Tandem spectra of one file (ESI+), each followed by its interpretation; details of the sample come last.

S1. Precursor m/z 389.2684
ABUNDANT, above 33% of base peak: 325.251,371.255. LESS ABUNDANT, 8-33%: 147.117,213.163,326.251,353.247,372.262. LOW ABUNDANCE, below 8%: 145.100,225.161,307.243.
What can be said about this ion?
The ion is C24H37O4+. Likely class: Steroids and steroid derivatives. Estimated probability 1.00. Elutes at 307 s.
Peaks: m/z 145.100 C11H13+; m/z 147.117 C11H15+; m/z 213.163 C16H21+; m/z 325.251 C23H33O+; m/z 353.247 C24H33O2+; m/z 371.255 C24H35O3+

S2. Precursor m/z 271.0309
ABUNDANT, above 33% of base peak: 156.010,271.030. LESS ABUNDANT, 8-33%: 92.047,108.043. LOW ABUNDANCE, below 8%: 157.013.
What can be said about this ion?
Neutral formula C9H10N4O2S2 ([M+H]+); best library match sulfamethizole, SMILES Nc1ccc(S(=O)(=O)Nc2nnc(C)s2)cc1. Elutes at 149 s.
Peaks: m/z 108.043 C4H4N4+•; m/z 156.010 C4H4N4OS+•; m/z 271.030 precursor

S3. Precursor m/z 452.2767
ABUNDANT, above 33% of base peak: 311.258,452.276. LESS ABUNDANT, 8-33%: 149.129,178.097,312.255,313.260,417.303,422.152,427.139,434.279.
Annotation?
Lipid: LPE 16:1 (C21H42NO7P, [M+H]+). The chain is known only by its carbons and double bonds. Elutes at 325 s.
Peaks: m/z 311.258 C19H35O3+; m/z 312.255 C18H34NO3+; m/z 452.276 precursor

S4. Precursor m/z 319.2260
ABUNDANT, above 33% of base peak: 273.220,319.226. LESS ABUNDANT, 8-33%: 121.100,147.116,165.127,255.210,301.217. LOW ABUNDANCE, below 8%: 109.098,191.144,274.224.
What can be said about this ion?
The ion is C20H31O3+. Likely class: Prenol lipids. Estimated probability 1.00. Elutes at 319 s.
Peaks: m/z 147.116 C11H15+; m/z 165.127 C11H17O+; m/z 191.144 C13H19O+; m/z 255.210 C19H27+; m/z 273.220 C19H29O+; m/z 301.217 C20H29O2+; m/z 319.226 precursor

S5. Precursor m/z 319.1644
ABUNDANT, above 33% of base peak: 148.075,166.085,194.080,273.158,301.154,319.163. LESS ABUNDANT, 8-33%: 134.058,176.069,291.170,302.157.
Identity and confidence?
Ion C17H23N2O4+, likely [M+H]+ of C17H22N2O4; structure open. Estimated probability 0.96. Elutes at 202 s.
Peaks: m/z 148.075 C9H10NO+; m/z 166.085 C9H12NO2+; m/z 176.069 C10H10NO2+; m/z 194.080 C10H12NO3+; m/z 273.158 C16H21N2O2+; m/z 291.170 C16H23N2O3+; m/z 301.154 C17H21N2O3+; m/z 319.163 precursor

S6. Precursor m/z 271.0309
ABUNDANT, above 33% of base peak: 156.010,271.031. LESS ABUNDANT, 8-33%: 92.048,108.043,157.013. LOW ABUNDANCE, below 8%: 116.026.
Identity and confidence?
[M+H]+ of sulfamethizole (C9H10N4O2S2); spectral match. Cc1nnc(NS(=O)(=O)c2ccc(N)cc2)s1. Compound class: Benzenoids / Benzene and substituted derivatives. Elutes at 149 s.
Peaks: m/z 108.043 C4H4N4+•; m/z 156.010 C4H4N4OS+•; m/z 271.031 precursor

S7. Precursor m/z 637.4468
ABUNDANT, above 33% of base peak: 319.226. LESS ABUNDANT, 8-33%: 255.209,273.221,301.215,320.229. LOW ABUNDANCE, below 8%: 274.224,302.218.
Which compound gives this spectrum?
The ion is C40H61O6+. Estimated probability 1.00. Elutes at 317 s.
Peaks: m/z 255.209 C19H27+; m/z 273.221 C19H29O+; m/z 301.215 C20H29O2+; m/z 319.226 C20H31O3+

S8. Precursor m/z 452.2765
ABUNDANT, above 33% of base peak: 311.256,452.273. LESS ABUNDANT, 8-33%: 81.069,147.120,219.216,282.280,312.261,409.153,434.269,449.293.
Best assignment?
[M+H]+ of LPE 16:1, C21H42NO7P (rule-based lipid annotation). Elutes at 327 s.
Peaks: m/z 81.069 C6H9+; m/z 282.280 C18H36NO+; m/z 311.256 C19H35O3+; m/z 452.273 precursor

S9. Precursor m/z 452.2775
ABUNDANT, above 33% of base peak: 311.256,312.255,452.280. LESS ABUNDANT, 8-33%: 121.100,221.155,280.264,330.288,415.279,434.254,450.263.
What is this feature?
[M+H]+ of LPE 16:1, C21H42NO7P (rule-based lipid annotation). Elutes at 326 s.
Peaks: m/z 280.264 C18H34NO+; m/z 311.256 C19H35O3+; m/z 452.280 precursor

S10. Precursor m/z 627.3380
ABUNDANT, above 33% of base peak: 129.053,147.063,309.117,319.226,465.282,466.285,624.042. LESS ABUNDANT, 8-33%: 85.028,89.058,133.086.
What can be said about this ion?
Ion C32H51O12+, likely [M+H]+ of C32H50O12; structure open. Likely class: Prenol lipids. Estimated probability 0.92. Elutes at 259 s.
Peaks: m/z 85.028 C4H5O2+; m/z 309.117 C12H21O9+; m/z 319.226 C20H31O3+; m/z 465.282 C26H41O7+

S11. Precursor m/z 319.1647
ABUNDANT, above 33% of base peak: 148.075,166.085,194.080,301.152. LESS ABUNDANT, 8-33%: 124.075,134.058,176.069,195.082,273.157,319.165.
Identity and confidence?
Ion C17H23N2O4+, likely [M+H]+ of C17H22N2O4; structure open. Estimated probability 0.96. Elutes at 201 s.
Peaks: m/z 124.075 C7H10NO+; m/z 148.075 C9H10NO+; m/z 166.085 C9H12NO2+; m/z 194.080 C10H12NO3+; m/z 301.152 C17H21N2O3+; m/z 319.165 precursor

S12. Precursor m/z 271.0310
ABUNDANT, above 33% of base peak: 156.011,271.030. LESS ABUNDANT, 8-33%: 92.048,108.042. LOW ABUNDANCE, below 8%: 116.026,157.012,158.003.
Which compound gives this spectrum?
[M+H]+ of sulfamethizole (C9H10N4O2S2); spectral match. Cc1nnc(NS(=O)(=O)c2ccc(N)cc2)s1. Compound class: Benzene and substituted derivatives. Elutes at 148 s.
Peaks: m/z 108.042 C4H4N4+•; m/z 156.011 C6H6NO2S+ (*S(=O)(=O)c1ccc(N)cc1); m/z 271.030 precursor

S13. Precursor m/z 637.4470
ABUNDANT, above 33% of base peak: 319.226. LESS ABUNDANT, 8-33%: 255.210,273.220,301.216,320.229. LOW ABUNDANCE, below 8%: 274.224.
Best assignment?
The ion is C40H61O6+. Estimated probability 1.00. Elutes at 319 s.
Peaks: m/z 255.210 C19H27+; m/z 273.220 C19H29O+; m/z 301.216 C20H29O2+; m/z 319.226 C20H31O3+

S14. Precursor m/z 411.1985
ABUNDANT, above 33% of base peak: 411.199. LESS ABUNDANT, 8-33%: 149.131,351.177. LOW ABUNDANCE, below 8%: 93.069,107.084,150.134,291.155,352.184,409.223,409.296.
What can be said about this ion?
Ion C19H32NaO8+, likely [M+Na]+ of C19H32O8; structure open. Estimated probability 0.93. Elutes at 315 s.
Peaks: m/z 93.069 C7H9+; m/z 107.084 C8H11+; m/z 291.155 C15H24NaO4+; m/z 351.177 C17H28NaO6+; m/z 411.199 precursor

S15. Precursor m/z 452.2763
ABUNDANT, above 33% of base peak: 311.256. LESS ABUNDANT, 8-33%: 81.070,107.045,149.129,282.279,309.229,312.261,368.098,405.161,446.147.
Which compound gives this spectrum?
LPE 16:1, C21H42NO7P, [M+H]+; lysophosphatidylethanolamine by its class-specific fragments. Double-bond position and branching are not determined. Elutes at 322 s.
Peaks: m/z 81.070 C6H9+; m/z 282.279 C18H36NO+; m/z 309.229 C18H31NO3+•; m/z 311.256 C19H35O3+

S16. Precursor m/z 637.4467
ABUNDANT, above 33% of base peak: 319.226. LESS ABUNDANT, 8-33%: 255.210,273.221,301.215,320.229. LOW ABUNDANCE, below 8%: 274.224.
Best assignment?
The ion is C40H61O6+. Estimated probability 1.00. Elutes at 318 s.
Peaks: m/z 255.210 C19H27+; m/z 273.221 C19H29O+; m/z 301.215 C20H29O2+; m/z 319.226 C20H31O3+

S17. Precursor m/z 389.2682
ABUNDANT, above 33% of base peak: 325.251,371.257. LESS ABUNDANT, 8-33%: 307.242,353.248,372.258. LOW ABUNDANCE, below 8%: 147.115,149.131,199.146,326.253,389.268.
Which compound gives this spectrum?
The ion is C24H37O4+. Likely class: Steroids and steroid derivatives. Estimated probability 1.00. Elutes at 308 s.
Peaks: m/z 149.131 C11H17+; m/z 199.146 C15H19+; m/z 307.242 C23H31+; m/z 325.251 C23H33O+; m/z 353.248 C24H33O2+; m/z 371.257 C24H35O3+; m/z 389.268 precursor

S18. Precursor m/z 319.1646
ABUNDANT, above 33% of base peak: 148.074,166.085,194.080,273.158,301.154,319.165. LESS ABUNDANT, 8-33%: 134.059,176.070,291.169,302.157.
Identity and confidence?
Ion C17H23N2O4+, likely [M+H]+ of C17H22N2O4; structure open. Estimated probability 0.96. Elutes at 202 s.
Peaks: m/z 134.059 C8H8NO+; m/z 166.085 C9H12NO2+; m/z 176.070 C10H10NO2+; m/z 194.080 C10H12NO3+; m/z 273.158 C16H21N2O2+; m/z 291.169 C16H23N2O3+; m/z 301.154 C17H21N2O3+; m/z 319.165 precursor

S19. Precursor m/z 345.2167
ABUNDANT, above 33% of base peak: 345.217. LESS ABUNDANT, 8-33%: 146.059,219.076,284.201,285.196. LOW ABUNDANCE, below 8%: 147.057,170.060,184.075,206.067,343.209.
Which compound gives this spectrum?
Ion C20H29N2O3+, likely [M+H]+ of C20H28N2O3; structure open. Estimated probability 0.82. Elutes at 288 s.
Peaks: m/z 146.059 C9H8NO+; m/z 170.060 C11H8NO+; m/z 184.075 C12H10NO+; m/z 206.067 C10H10N2O3+•; m/z 219.076 C11H11N2O3+; m/z 284.201 C19H26NO+; m/z 285.196 C18H25N2O+; m/z 345.217 precursor

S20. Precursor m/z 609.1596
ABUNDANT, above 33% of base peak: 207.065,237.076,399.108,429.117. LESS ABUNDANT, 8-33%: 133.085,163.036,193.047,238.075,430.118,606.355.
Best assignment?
Ion C31H29O13+, likely [M+H]+ of C31H28O13; structure open. Estimated probability 0.94. Elutes at 340 s.
Peaks: m/z 207.065 C11H11O4+; m/z 237.076 C12H13O5+; m/z 399.108 C21H19O8+; m/z 429.117 C22H21O9+

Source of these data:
Species: Homo sapiens
Instrument: maXis impact HD
Sample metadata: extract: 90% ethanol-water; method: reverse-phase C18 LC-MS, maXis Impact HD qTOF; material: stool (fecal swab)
Dataset: American Gut Phase 1 - Metabolomics
MassIVE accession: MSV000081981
